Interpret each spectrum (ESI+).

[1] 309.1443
Intense, >40% | 309.1450 [C15H21N2O5+ precursor]
Moderate, 10-40% | 291.1335 [C15H19N2O4+ loss of H2O]
Faint, <10% | 277.1176 [C14H17N2O4+ loss of CH4O] 291.0976 247.1427 [C14H19N2O2+ loss of CH2O3] 263.1366 273.1224 [C15H17N2O3+ loss of 2 H2O] 249.1224 [C13H17N2O3+ loss of C2H4O2] 259.1063 [C14H15N2O3+ loss of CH6O2] 265.1540 [C14H21N2O3+ loss of CO2]
Result: Composition C15H21N2O5+; not identified further. tR 152 s.

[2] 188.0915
Intense, >40% | 188.0924 [C8H14NO4+ precursor] 146.0807 [C6H12NO3+ loss of C2H2O] 128.0701 [C6H10NO2+ loss of C2H4O2] 156.0650 [C7H10NO3+ loss of CH4O]
Moderate, 10-40% | 114.0544 [C5H8NO2+ loss of C3H6O2] 168.0564
Faint, <10% | 140.0615 86.0596 160.0745 170.0958 142.0496 96.0438 146.0595 129.0544
Result: Composition C8H14NO4+; not identified further. tR 168 s.

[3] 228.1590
Intense, >40% | 228.1582 [C12H22NO3+ precursor]
Moderate, 10-40% | 210.1482 [C12H20NO2+ loss of H2O] 154.1221 [C9H16NO+ loss of C3H6O2]
Faint, <10% | 136.1116 [C9H14N+ loss of C3H8O3] 133.1007 [C10H13+ loss of C2H9NO3] 119.0850 [C9H11+] 156.1015 [C8H14NO2+ loss of C4H8O] 178.1220 [C11H16NO+ loss of CH6O2] 105.0693 [C8H9+] 210.1848 210.1119 161.0951 [C11H13O+ loss of CH9NO2] 196.0601 102.0544
Result: C12H22NO3+; most likely C12H21NO3 as [M+H]+. No structure assigned. tR 169 s.

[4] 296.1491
Intense, >40% | 296.1521
Moderate, 10-40% | 250.1431 [C14H20NO3+ loss of CH2O2] 165.0905 [C10H13O2+] 238.1067 [C12H16NO4+ loss of C3H6O]
Faint, <10% | 191.1056 [C12H15O2+] 254.1379 [C13H20NO4+ loss of C2H2O] 278.1762 149.0958 [C10H13O+] 208.1327 [C12H18NO2+ loss of C3H4O3] 223.1330 236.1129 192.1012 [C11H14NO2+] 232.1343 194.1046 74.0455 222.1123 [C12H16NO3+ loss of C3H6O2]
Result: C15H22NO5+; most likely C15H21NO5 as [M+H]+. No structure assigned. tR 175 s.

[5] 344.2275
Intense, >40% | 133.0855 [C6H13O3+ (*CCOCCOCCO)] 89.0592 [C4H9O2+ (*CCOCCO)]
Moderate, 10-40% | 327.2004 [C14H31O8+ loss of NH3] 177.1118 [C8H17O4+ (*CCOCCOCCOCCO)]
Faint, <10% | 107.0697 [C4H11O3+ (*OCCOCCO)] 283.1742 [C12H27O7+ (*OCCOCCOCCOCCOCCOCCO)] 239.1486 [C10H23O6+ (*OCCOCCOCCOCCOCCO)] 151.0958 195.1223 221.1372 87.0435
Result: heptaethylene glycol, OCCOCCOCCOCCOCCOCCOCCO; C14H30O8, [M+NH4]+. No standard was run. Class: Organooxygen compounds. tR 184 s.
Chance of each structure for C14H30O8 [M+NH4]+: 0.96 heptaethylene glycol, OCCOCCOCCOCCOCCOCCOCCO; 0.04 other

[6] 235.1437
Intense, >40% | 235.1434 [C13H19N2O2+ precursor] 203.1174 [C12H15N2O+ loss of CH4O]
Faint, <10% | 217.1334
Result: C13H19N2O2+; most likely C13H18N2O2 as [M+H]+. No structure assigned. tR 195 s.

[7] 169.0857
Intense, >40% | 169.0858 [C9H13O3+ precursor]
Moderate, 10-40% | 111.0436 [C6H7O2+ loss of C3H6O] 127.0749 [C7H11O2+ loss of C2H2O] 123.0800 [C8H11O+ loss of CH2O2] 109.0644 [C7H9O+ loss of C2H4O2] 151.0750 [C9H11O2+ loss of H2O]
Faint, <10% | 99.0800 [C6H11O+ loss of C3H2O2] 69.0331 [C4H5O+] 141.0693 85.0645 [C5H9O+ loss of C4H4O2] 141.0905 [C8H13O2+ loss of CO] 151.1112 167.0730 154.0772 81.0695 137.0592 137.0224 141.0548
Result: Composition C9H13O3+; not identified further. tR 203 s.
Chance of each structure for C9H12O3 [M+H]+: 0.18 3-methyl-2-(3-oxobutyl)-2H-furan-5-one, CC(=O)CCC1OC(=O)C=C1C; 0.04 Epoxyoxophorone, CC1(C)CC(=O)C2OC2(C)C1=O; 0.03 2-(3-oxobutyl)cyclopentane-1,3-dione, CC(=O)CCC1C(=O)CCC1=O; 0.03 CC(=O)CCC1=C(C)COC1=O (in silico); 0.72 other

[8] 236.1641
Intense, >40% | 236.1638 [C14H22NO2+ precursor]
Faint, <10% | 218.1535 [C14H20NO+ loss of H2O] 192.1016 [C11H14NO2+ loss of C3H8] 219.1568 204.1022 164.1066 [C10H14NO+ loss of C4H8O] 218.1182 105.0692 [C8H9+]
Result: C14H22NO2+; most likely C14H21NO2 as [M+H]+. No structure assigned. tR 205 s.
Chance of each structure for C14H21NO2 [M+H]+: 0.10 N,O-Didesmethyltramadol, CNCC1CCCCC1(O)c1cccc(O)c1; 0.07 6-(2-phenylethylamino)hexanoic acid, O=C(O)CCCCCNCCc1ccccc1; 0.83 other

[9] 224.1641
Intense, >40% | 224.1638 [C13H22NO2+ precursor]
Faint, <10% | 164.1429 [C11H18N+ loss of C2H4O2] 192.1378 [C12H18NO+ loss of CH4O] 206.1536 [C13H20NO+ loss of H2O] 192.1014 207.1125 147.1166 [C11H15+ loss of C2H7NO2]
Result: Composition C13H22NO2+; not identified further. tR 205 s.
Chance of each structure for C13H23NO3 [M+H-H2O]+: 0.20 CCCCCCC1C(=NO)CCC1C(=O)OC; 0.80 other

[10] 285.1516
Intense, >40% | 285.1509 [C15H25O3S+ precursor]
Faint, <10% | 225.1302 [C13H21OS+ loss of C2H4O2] 195.1374 [C12H19O2+ loss of C3H6OS] 119.0851 [C9H11+] 177.1272 [C12H17O+] 159.1162 [C12H15+] 117.0361 [C5H9OS+]
Result: C15H25O3S+ fits the precursor and fragments; [M+H]+ of C15H24O3S. Structure not assigned. tR 212 s.

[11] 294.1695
Intense, >40% | 294.1693 [C16H24NO4+ precursor]
Faint, <10% | 276.1590 [C16H22NO3+ loss of H2O] 262.1061 121.0643 [C8H9O+] 262.1429 [C15H20NO3+ loss of CH4O] 276.1216 234.1113 [C13H16NO3+ loss of C3H8O] 124.0750 [C7H10NO+] 244.1319 [C15H18NO2+ loss of CH6O2] 248.2001
Result: Composition C16H24NO4+; not identified further. tR 230 s.

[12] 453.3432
Intense, >40% | 453.3419 [C24H45N4O4+ precursor]
Moderate, 10-40% | 435.3318 [C24H43N4O3+ loss of H2O]
Faint, <10% | 209.1642 [C12H21N2O+] 336.2273 [C18H30N3O3+] 210.1482 [C12H20NO2+] 326.2796 [C18H36N3O2+] 100.1116 [C6H14N+] 226.1899 [C12H24N3O+] 435.2178 197.8599 257.7096 227.1761
Result: Composition C24H45N4O4+; not identified further. Class: Lactams. tR 254 s.

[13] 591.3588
Intense, >40% | 89.0592 [C4H9O2+ (*CCOCCO)] 133.0854 [C6H13O3+ (*CCOCCOCCO)]
Moderate, 10-40% | 177.1116 [C8H17O4+ (*CCOCCOCCOCCO)] 87.0436 [C4H7O2+] 107.0697
Faint, <10% | 131.0699 [C6H11O3+] 130.0859
Result: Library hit: HO-PEG13-OH; C26H54O14; [M+H]+; OCCOCCOCCOCCOCCOCCOCCOCCOCCOCCOCCOCCOCCO. A positional isomer or stereoisomer could give the same spectrum. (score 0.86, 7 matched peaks). tR 255 s.

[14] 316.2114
Intense, >40% | 298.2009 [C16H28NO4+ loss of H2O] 307.1949
Moderate, 10-40% | 242.1742 [C13H24NO3+ loss of C3H6O2] 156.1013 [C8H14NO2+] 140.1068 [C8H14NO+] 224.1653 102.0548 [C4H8NO2+] 99.0439 [C5H7O2+]
Faint, <10% | 79.0459 217.1231 175.1105
Result: Composition C16H30NO5+; not identified further. tR 260 s.

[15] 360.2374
Intense, >40% | 342.2270 [C18H32NO5+ loss of H2O] 120.0650 [C4H10NO3+] 102.0545 [C4H8NO2+]
Moderate, 10-40% | 324.2163 [C18H30NO4+ loss of 2 H2O] 245.1537 189.1273 [C13H17O+] 147.1162 [C11H15+] 263.1630 [C16H23O3+ loss of C2H11NO3] 124.0750 [C7H10NO+]
Result: C18H34NO6+; most likely C18H33NO6 as [M+H]+. No structure assigned. tR 267 s.
Chance of each structure for C18H33NO6 [M+H]+: 0.11 CC(O)C(NC(=O)CCCCCCCCCCCCC(=O)O)C(=O)O (in silico); 0.89 other

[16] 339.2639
Intense, >40% | 141.0906 [C8H13O2+] 339.2661 [C19H35N2O3+ precursor]
Moderate, 10-40% | 131.1176 [C6H15N2O+] 271.2010 [C14H27N2O3+ loss of C5H8] 109.0644 [C7H9O+] 199.1801 [C11H23N2O+]
Faint, <10% | 114.0909 [C6H12NO+] 81.0696 [C6H9+] 99.0801 [C6H11O+] 307.1557 143.1172 269.1853
Result: C19H35N2O3+; most likely C19H34N2O3 as [M+H]+. No structure assigned. tR 276 s.

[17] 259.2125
Intense, >40% | 259.2123 [C12H27N4O2+ precursor] 168.1379 [C10H18NO+ loss of C2H9N3O] 114.0657 [C4H8N3O+] 200.1641 [C11H22NO2+ loss of CH5N3]
Moderate, 10-40% | 210.1596 [C11H20N3O+ loss of CH7NO] 60.0553 242.1855 [C12H24N3O2+ loss of NH3]
Faint, <10% | 239.0431
Result: C12H27N4O2+; most likely C12H26N4O2 as [M+H]+. No structure assigned. Class: Carboxylic acids and derivatives. tR 277 s.

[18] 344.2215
Intense, >40% | 344.2202 [C21H30NO3+ precursor]
Moderate, 10-40% | 300.2314 [C20H30NO+ loss of CO2]
Faint, <10% | 202.1590 [C14H20N+] 177.1500 229.1832 270.2057
Result: Composition C21H30NO3+; not identified further. Class: Pyridines and derivatives. tR 278 s.
Chance of each structure for C21H29NO3 [M+H]+: 0.30 CCc1cc(CCC2(C3CCCC3)CC(=O)CC(=O)O2)cc(CC)n1; 0.70 other

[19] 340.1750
Intense, >40% | 294.1688 [C16H24NO4+ loss of CH2O2] 208.1186 308.1487 [C16H22NO5+ loss of CH4O] 203.1059 [C13H15O2+] 262.1430 [C15H20NO3+ loss of C2H6O3] 202.1223 [C13H16NO+]
Moderate, 10-40% | 234.1483 [C14H20NO2+] 230.1173 [C14H16NO2+] 207.1379 [C13H19O2+] 280.1555 175.1120 [C12H15O+] 155.1069 [C9H15O2+] 248.1281 336.0015 276.1222 [C15H18NO4+ loss of C2H8O2] 166.0860 [C9H12NO2+] 179.1069 212.0916 [C10H14NO4+]
Faint, <10% | 67.9663 180.0657 [C9H10NO3+] 157.9379 292.2090 173.0897 115.0754 [C6H11O2+] 235.1324 [C14H19O3+] 291.7861 54.8951 112.0662
Result: C17H26NO6+; most likely C17H25NO6 as [M+H]+. No structure assigned. Class: Carboxylic acids and derivatives. tR 280 s.

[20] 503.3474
Intense, >40% | 336.2523 [C20H34NO3+] 503.3461 [C29H47N2O5+ precursor]
Moderate, 10-40% | 168.1015 [C9H14NO2+] 318.2418 [C20H32NO2+]
Faint, <10% | 485.3361 [C29H45N2O4+ loss of H2O] 55.9275 300.2319 150.0912 467.3246
Result: Tentative composition C29H47N2O5+. tR 283 s.

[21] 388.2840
Intense, >40% | 388.2817 [C24H38NO3+ precursor]
Faint, <10% | 370.2729 [C24H36NO2+ loss of H2O] 232.1326 [C14H18NO2+] 326.2844 119.0847 [C9H11+]
Result: Composition C24H38NO3+; not identified further. tR 291 s.

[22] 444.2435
Intense, >40% | 117.0541 [C5H9O3+]
Moderate, 10-40% | 161.0803 [C7H13O4+]
Faint, <10% | 426.2647 59.0490 278.9833 378.3305 100.0204 93.0919 99.9671
Result: C18H38NO11+; most likely C18H34O11 as [M+NH4]+. No structure assigned. Class: Carboxylic acids and derivatives. tR 294 s.
Chance of each structure for C18H34O11 [M+NH4]+: 0.46 COC(=O)COCCOCCOCCOCCOCCOCCOCC(=O)OC; 0.05 O=C(O)CCOCCOCCOCCOCCOCCOCCOCCC(=O)O; 0.49 other

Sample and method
MS platform: LTQ Orbitrap Elite
Preparation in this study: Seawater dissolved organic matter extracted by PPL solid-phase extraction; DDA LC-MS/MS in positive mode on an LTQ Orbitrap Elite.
Run details: method: positive mode DDA LC-MS/MS, LTQ Orbitrap Elite; run type: standard
Dataset: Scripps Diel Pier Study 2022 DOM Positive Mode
